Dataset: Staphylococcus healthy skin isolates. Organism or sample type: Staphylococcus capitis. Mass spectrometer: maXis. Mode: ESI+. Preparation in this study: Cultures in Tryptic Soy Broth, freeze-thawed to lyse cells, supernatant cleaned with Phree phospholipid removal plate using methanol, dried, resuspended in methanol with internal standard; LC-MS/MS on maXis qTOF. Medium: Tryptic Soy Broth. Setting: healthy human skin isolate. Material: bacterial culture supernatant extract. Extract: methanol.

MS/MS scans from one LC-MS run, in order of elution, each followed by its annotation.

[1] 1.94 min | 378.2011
strong (>30%): 116.071 [C5H10NO2+] 136.076 [C8H10NO+] 235.144 [C13H19N2O2+ loss of C6H9NO3] 263.138 [C14H19N2O3+ loss of C5H9NO2]
medium (5-30%): 117.074 236.147 264.143 378.202 [precursor]
weak (<5%): 173.089 215.133 221.103 249.094 261.125 [C14H17N2O3+ loss of C5H11NO2] 376.187
Call: Ion C19H28N3O5+, likely [M+H]+ of C19H27N3O5; structure open. Class: Carboxylic acids and derivatives. (p = 0.94).
Ranked candidates for C19H27N3O5 [M+H]+: Val-Tyr-Pro, CC(C)C(N)C(=O)NC(Cc1ccc(O)cc1)C(=O)N1CCCC1C(=O)O (13%); Tyr-Val-Pro, CC(C)C(NC(=O)C(N)Cc1ccc(O)cc1)C(=O)N1CCCC1C(=O)O (4%); none of these (83%)

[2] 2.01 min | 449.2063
strong (>30%): 104.052 [C4H10NS+] 173.093 [C7H13N2O3+] 185.092 [C8H13N2O3+] 197.129 [C10H17N2O2+] 203.102 [C8H15N2O4+] 247.111 [C10H19N2O3S+] 316.133 [C13H22N3O4S+ loss of C5H11NO3] 334.143 447.238 449.204 [precursor]
medium (5-30%): 116.071 [C5H10NO2+] 175.108 [C7H15N2O3+] 217.115 314.169 [C14H24N3O5+ loss of C4H9NO2S]
Call: Ion C18H33N4O7S+, likely [M+H]+ of C18H32N4O7S; structure open. Class: Carboxylic acids and derivatives. (p = 0.96).
Ranked candidates for C18H32N4O7S [M+H]+: CSCCC(NC(=O)C(NC(=O)C(N)C(C)O)C(C)O)C(=O)N1CCCC1C(=O)O (43%); none of these (57%)

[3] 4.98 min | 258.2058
strong (>30%): 132.103 [C6H14NO2+ loss of C8H14O] 258.205 [precursor]
medium (5-30%): 86.097 [C5H12N+ loss of C9H16O3] 127.114 212.202 [C13H26NO+ loss of CH2O2] 240.196 [C14H26NO2+ loss of H2O]
weak (<5%): 87.104 120.070 133.099 145.123 213.208 228.963 241.141 241.205
Call: Level 3: related to the [M+H]+ ion of N-acetyl-l-leucine, CC(=O)NC(CC(C)C)C(=O)O, with +C6H12 (+84.0939 Da). That gives C14H27NO3 ([M+H]+). Treat the relationship as a lead only.

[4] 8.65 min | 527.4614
strong (>30%): 271.228 [C16H31O3+] 299.259 [C18H35O3+] 313.275 [C19H37O3+] 509.458 [C32H61O4+ loss of H2O] 510.465
medium (5-30%): 95.089 272.232 285.240 [C17H33O3+] 299.217 313.217 314.254 314.279 315.279 511.450
Call: Best ion formula, uncertain: C32H63O5+.
